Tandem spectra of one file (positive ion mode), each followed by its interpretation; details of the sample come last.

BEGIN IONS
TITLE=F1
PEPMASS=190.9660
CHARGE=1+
111.0070 3
139.0034 8
146.9762 4 C6H5Cl2+ (CO2 lost)
147.9778 3
148.9743 3
172.9559 26 C7H3Cl2O+ (H2O lost)
173.9592 4
174.9504 4
190.9666 100 precursor
END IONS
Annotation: Likely formula C7H4Cl2O2 ([M+H]+, ion C7H5Cl2O2+). Class: Benzene and substituted derivatives. (p = 0.97). It comes off at 241 s.
Possible structures for C7H4Cl2O2 [M+H]+ (probability): 31% 2,4-Dichlorobenzoic acid, O=C(O)c1ccc(Cl)cc1Cl; 12% 2,6-dichlorobenzoic acid, O=C(O)c1c(Cl)cccc1Cl; 5% 2,5-dichlorobenzoic acid, O=C(O)c1cc(Cl)ccc1Cl; 52% other

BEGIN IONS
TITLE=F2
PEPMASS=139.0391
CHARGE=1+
95.0484 19 C6H7O+ (CO2 lost)
95.1009 2
96.0511 1
110.0074 1
117.0197 1
121.0275 20 C7H5O2+ (H2O lost)
139.0389 100 precursor
END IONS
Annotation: The ion is C7H7O3+. (p = 0.98). It comes off at 255 s.

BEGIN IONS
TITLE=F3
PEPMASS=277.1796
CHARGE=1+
97.0658 1 C6H9O+ (C11H16O2 lost)
109.0655 2 C7H9O+ (C10H16O2 lost)
121.1018 2 C9H13+ (C8H12O3 lost)
123.0804 4 C8H11O+ (C9H14O2 lost)
173.1333 2 C13H17+ (C4H8O3 lost)
213.1637 4 C16H21+ (CH2O2 + H2O lost)
231.1732 17 C16H23O+ (CH2O2 lost)
232.1763 2
259.1647 2
277.1797 100 precursor
END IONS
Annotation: Likely formula C17H24O3 ([M+H]+, ion C17H25O3+). (p = 0.98). It comes off at 258 s.
Possible structures for C17H24O3 [M+H]+ (probability): 32% 13-Keto-8(14)-Podocarpen-18-oic acid, CC1(C(=O)O)CCCC2(C)C3CCC(=O)C=C3CCC12; 7% CC(C)=C1CC(C)(C(=O)O)C23CCCC12CC(=O)CC3; 3% CC1(C(=O)O)CCC2C(CCC3=CC(=O)CCC32C)C1; 58% other

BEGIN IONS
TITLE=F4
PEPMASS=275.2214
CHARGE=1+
95.0857 11 C7H11+ (C8H20O4 lost)
109.1020 10 C8H13+ (C7H18O4 lost)
183.1734 80 C12H23O+ (C3H8O3 lost)
184.1780 9
201.1840 8 C12H25O2+ (C3H6O2 lost)
257.2105 100 C15H29O3+ (H2O lost)
258.2130 16
275.2216 5 precursor
END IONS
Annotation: The ion is C15H31O4+. Class: Glycerolipids. (p = 1.00). It comes off at 351 s.

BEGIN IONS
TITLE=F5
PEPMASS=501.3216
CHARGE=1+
189.1608 37
213.1639 30 C16H21+
407.3323 44
409.3094 86 C28H41O2+ (C2H4O4 lost)
413.3042 37 C27H41O3+ (C3H4O3 lost)
419.2905 36 C29H39O2+ (CH6O4 lost)
424.3624 42
437.3074 48 C29H41O3+ (CH2O2 + H2O lost)
455.3166 32 C29H43O4+ (CH2O2 lost)
501.3180 100 precursor
END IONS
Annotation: The ion is C30H45O6+. (p = 0.96). It comes off at 354 s.

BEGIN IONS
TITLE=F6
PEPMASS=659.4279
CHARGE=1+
319.2232 4
341.2065 100 C20H30NaO3+
342.2132 13
382.2348 6
543.3830 4
561.3952 53
562.3989 19
563.4016 5
657.3123 3
659.4181 6
END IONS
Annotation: The ion is C40H60NaO6+. (p = 0.97). It comes off at 359 s.

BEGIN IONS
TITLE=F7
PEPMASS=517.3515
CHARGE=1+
239.1474 28 C10H23O6+
377.3239 32
393.3093 45
411.3254 29 C28H43O2+ (C3H6O4 lost)
421.3489 29 C30H45O+ (CH4O5 lost)
438.3776 42
457.3335 56 C29H45O4+ (C2H4O2 lost)
471.3496 100 C30H47O4+ (CH2O2 lost)
472.3518 37
515.3627 51
END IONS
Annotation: The ion is C31H49O6+. (p = 0.94). It comes off at 367 s.

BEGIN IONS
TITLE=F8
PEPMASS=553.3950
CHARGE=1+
133.0855 4 C6H13O3+
227.1989 100 C14H27O2+
228.2052 16
550.6262 24
551.3354 23
551.6258 12
551.8333 12
553.3966 11 precursor
END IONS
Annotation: Likely formula C28H56O10 ([M+H]+, ion C28H57O10+). Class: Fatty Acyls. (p = 0.90). It comes off at 381 s.
Possible structures for C28H56O10 [M+H]+ (probability): 50% CCCCCCCCCCCC(=O)OCCOCCOCCOCCOCCOCCOCCOCCO; 50% other

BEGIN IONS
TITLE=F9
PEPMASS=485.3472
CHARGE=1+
89.0619 13
133.0854 16
165.0906 20 C10H13O2+
177.1097 16
247.2039 14 C17H27O+
291.2320 20 C19H31O2+ (C8H18O5 lost)
359.2032 55 C18H31O7+ (C9H18 lost)
360.2096 15
441.3259 15
485.3456 100 precursor
END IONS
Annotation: Likely formula C27H48O7 ([M+H]+, ion C27H49O7+). Class: Benzene and substituted derivatives. (p = 0.90). It comes off at 392 s.
Possible structures for C27H48O7 [M+H]+ (probability): 26% CCCCCCC(C)(C)c1ccc(OCCOCCOCCOCCOCCOCCO)cc1; 5% CCCCCCCCCc1ccc(OCCOCCOCCOCCOCCOCCO)cc1; 69% other

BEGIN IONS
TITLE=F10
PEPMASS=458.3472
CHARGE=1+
89.0615 11
133.0856 11
165.0866 10
271.1517 10 C14H23O5+ (C11H25NO lost)
291.2344 10
315.1779 39 C16H27O6+ (C9H21N lost)
316.1853 9
441.3191 100 C25H45O6+ (NH3 lost)
442.3247 17
458.3449 28 precursor
END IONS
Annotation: Likely formula C25H44O6 ([M+NH4]+, ion C25H48NO6+). Class: Benzene and substituted derivatives. (p = 0.94). It comes off at 393 s.
Possible structures for C25H44O6 [M+NH4]+ (probability): 50% CCCCCCC(C)(C)c1ccc(OCCOCCOCCOCCOCCO)cc1; 6% CCCCCCCCCc1ccc(OCCOCCOCCOCCOCCO)cc1; 4% CCC(C)CCC(CC)c1ccc(OCCOCCOCCOCCOCCO)cc1; 4% CCCCCC(C)(CC)c1ccc(OCCOCCOCCOCCOCCO)cc1; 36% other

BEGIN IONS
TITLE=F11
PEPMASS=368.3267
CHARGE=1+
113.0717 35 C5H9N2O+
130.0972 43 C5H12N3O+
131.1004 3
131.1564 2
132.0994 3
135.1210 2
227.1278 3
282.2801 3 C18H36NO+ (C3H6N2O lost)
324.3248 14
368.3257 100 precursor
END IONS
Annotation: Likely formula C21H41N3O2 ([M+H]+, ion C21H42N3O2+). (p = 0.91). It comes off at 396 s.
Possible structures for C21H41N3O2 [M+H]+ (probability): 24% CCCCCCCCCCCCCCCC(=O)NCCN1CCNC1=O (in silico); 76% other

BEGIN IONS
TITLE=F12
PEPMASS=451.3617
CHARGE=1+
89.0601 27
133.0855 28
169.1957 5 C12H25+
177.1127 19
257.2467 14 C16H33O2+ (C8H18O5 lost)
283.1756 28 C12H27O7+ (C12H24 lost)
301.2717 10 C18H37O3+ (C6H14O4 lost)
363.3059 6 C20H43O5+ (C4H8O2 lost)
407.3339 11 C22H47O6+ (C2H4O lost)
451.3618 100 precursor
END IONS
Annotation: Likely formula C24H50O7 ([M+H]+, ion C24H51O7+). (p = 0.97). It comes off at 401 s.
Possible structures for C24H50O7 [M+H]+ (probability): 46% Hexaethylene glycol monododecyl ether, CCCCCCCCCCCCOCCOCCOCCOCCOCCOCCO; 54% other

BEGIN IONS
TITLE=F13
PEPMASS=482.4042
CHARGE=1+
89.0598 15
133.0862 26
177.1104 8
221.1416 8
283.1747 100 C12H27O7+ (C13H29N lost)
284.1758 11
301.2734 11
465.3751 26 C25H53O7+ (NH3 lost)
466.3866 15
482.4025 69 precursor
END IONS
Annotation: Likely formula C25H52O7 ([M+NH4]+, ion C25H56NO7+). (p = 0.93). It comes off at 417 s.
Possible structures for C25H52O7 [M+NH4]+ (probability): 30% CCCCCCCCCCCCCOCCOCCOCCOCCOCCOCCO; 6% CCCCCCCCCCCC(C)OCCOCCOCCOCCOCCOCCO (in silico); 3% CCCCCCC(CCCCC)COCCOCCOCCOCCOCCOCCO; 61% other

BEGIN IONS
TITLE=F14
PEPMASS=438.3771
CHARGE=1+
133.0848 21
149.1301 9
181.0191 7
219.1756 7 C15H23O+
239.1489 100 C10H23O6+ (C13H29N lost)
416.1908 11
419.3274 12
421.3520 19 C23H49O6+ (NH3 lost)
422.3577 19
438.3772 15 precursor
END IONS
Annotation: The ion is C23H52NO6+. Another ion of the same compound would help confirm this. (p = 0.92). It comes off at 419 s.

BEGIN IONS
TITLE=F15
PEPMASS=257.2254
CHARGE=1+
97.1018 9 C7H13+ (C12H16 lost)
133.1021 7 C10H13+ (C9H16 lost)
147.1174 14 C11H15+ (C8H14 lost)
161.1326 19 C12H17+ (C7H12 lost)
162.1362 6
175.1471 18 C13H19+ (C6H10 lost)
187.1465 10 C14H19+ (C5H10 lost)
201.1639 6 C15H21+ (C4H8 lost)
202.1683 7
257.2257 100 precursor
END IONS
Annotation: The ion is C19H29+. (p = 0.99). It comes off at 420 s.

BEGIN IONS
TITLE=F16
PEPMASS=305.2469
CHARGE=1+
109.0990 5
121.1029 6 C9H13+ (C11H20O2 lost)
149.1330 4 C11H17+ (C9H16O2 lost)
163.1540 4
177.1633 6 C13H21+ (C7H12O2 lost)
203.1729 4
259.2415 28 C19H31+ (CH2O2 lost)
260.2507 6
298.3500 3
305.2467 100 precursor
END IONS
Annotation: The ion is C20H33O2+. (p = 0.99). It comes off at 436 s.

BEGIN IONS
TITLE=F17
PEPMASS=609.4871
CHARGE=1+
135.1154 4
177.1640 4 C13H21+
259.2409 100 C19H31+
260.2440 21
287.2357 7 C20H31O+
305.2466 40 C20H33O2+
306.2465 8
END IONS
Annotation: The ion is C40H65O4+. (p = 0.95). It comes off at 442 s.
Possible structures for C20H32O2 [2M+H]+ (probability): 30% 8(14)-Abietenic acid, CC(C)C1C=C2CCC3C(C)(C(=O)O)CCCC3(C)C2CC1; 11% Dihydroisopimaric acid, CCC1(C)CCC2C(=CCC3C(C)(C(=O)O)CCCC23C)C1; 7% CC(C)C1CCC2(C)C(CCC3C4(C)CCCC32OC4=O)C1; 52% other

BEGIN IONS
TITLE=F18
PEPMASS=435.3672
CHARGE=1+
89.0600 12
133.0856 25
177.1108 12
228.1200 5
239.1489 24 C10H23O6+ (C14H28 lost)
240.1453 5
285.2791 8 C18H37O2+ (C6H14O4 lost)
286.2859 4
391.3413 5 C22H47O5+ (C2H4O lost)
435.3678 100 precursor
END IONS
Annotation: The ion is C24H51O6+. Class: Organooxygen compounds. (p = 1.00). It comes off at 444 s.

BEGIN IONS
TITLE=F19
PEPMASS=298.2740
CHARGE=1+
81.0708 6 C6H9+
103.0778 6
117.0937 6
221.2295 9
239.2362 76 C16H31O+ (C2H5NO lost)
240.2384 8
257.2448 100 C16H33O2+ (C2H3N lost)
258.2482 13
275.2609 9
298.2716 48 precursor
END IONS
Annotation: The ion is C18H36NO2+. (p = 0.95). It comes off at 460 s.

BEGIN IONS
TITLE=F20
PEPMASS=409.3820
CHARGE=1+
137.1324 8 C10H17+
147.1172 7 C11H15+
149.1321 11 C11H17+
163.1448 11
177.1638 7 C13H21+
191.1783 19 C14H23+
203.1788 7 C15H23+
217.1995 8
257.2256 9 C19H29+ (C11H20 lost)
409.3825 100 precursor
END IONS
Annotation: The ion is C30H49+. (p = 1.00). It comes off at 472 s.
Possible structures (probability): 7% beta-amyrin, CC1(C)CCC2(C)CCC3(C)C(=CCC4C5(C)CCC(O)C(C)(C)C5CCC43C)C2C1 as [M+H-H2O]+; 6% Dammarenediol II, CC(C)=CCCC(C)(O)C1CCC2(C)C1CCC1C3(C)CCC(O)C(C)(C)C3CCC12C as [M+H-2H2O]+; 87% other

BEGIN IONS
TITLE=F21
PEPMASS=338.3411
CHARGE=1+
97.0675 2
97.0998 1 C7H13+
111.1196 3
114.0944 2
121.1013 3 C9H13+
156.1404 1
303.3039 7 C22H39+ (H2O + NH3 lost)
321.3131 12 C22H41O+ (NH3 lost)
322.3191 3
338.3400 100 precursor
END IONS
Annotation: The ion is C22H44NO+. (p = 0.96). It comes off at 503 s.

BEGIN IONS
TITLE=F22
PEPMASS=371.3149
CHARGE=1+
101.0585 14 C5H9O2+
111.0444 33 C6H7O2+
129.0560 100 C6H9O3+
147.0655 44 C6H11O4+
175.1491 13 C13H19+ (C9H24O4 lost)
188.0878 12
241.1761 19
259.1835 21
260.1923 31
305.0378 13
END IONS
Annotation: The ion is C22H43O4+. (p = 0.91). It comes off at 504 s.

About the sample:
Source: Homo sapiens
Acquired on: maXis
Preparation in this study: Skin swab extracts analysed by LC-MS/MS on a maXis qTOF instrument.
This injection: material: skin swab extract
Dataset: skin swabs
Accession: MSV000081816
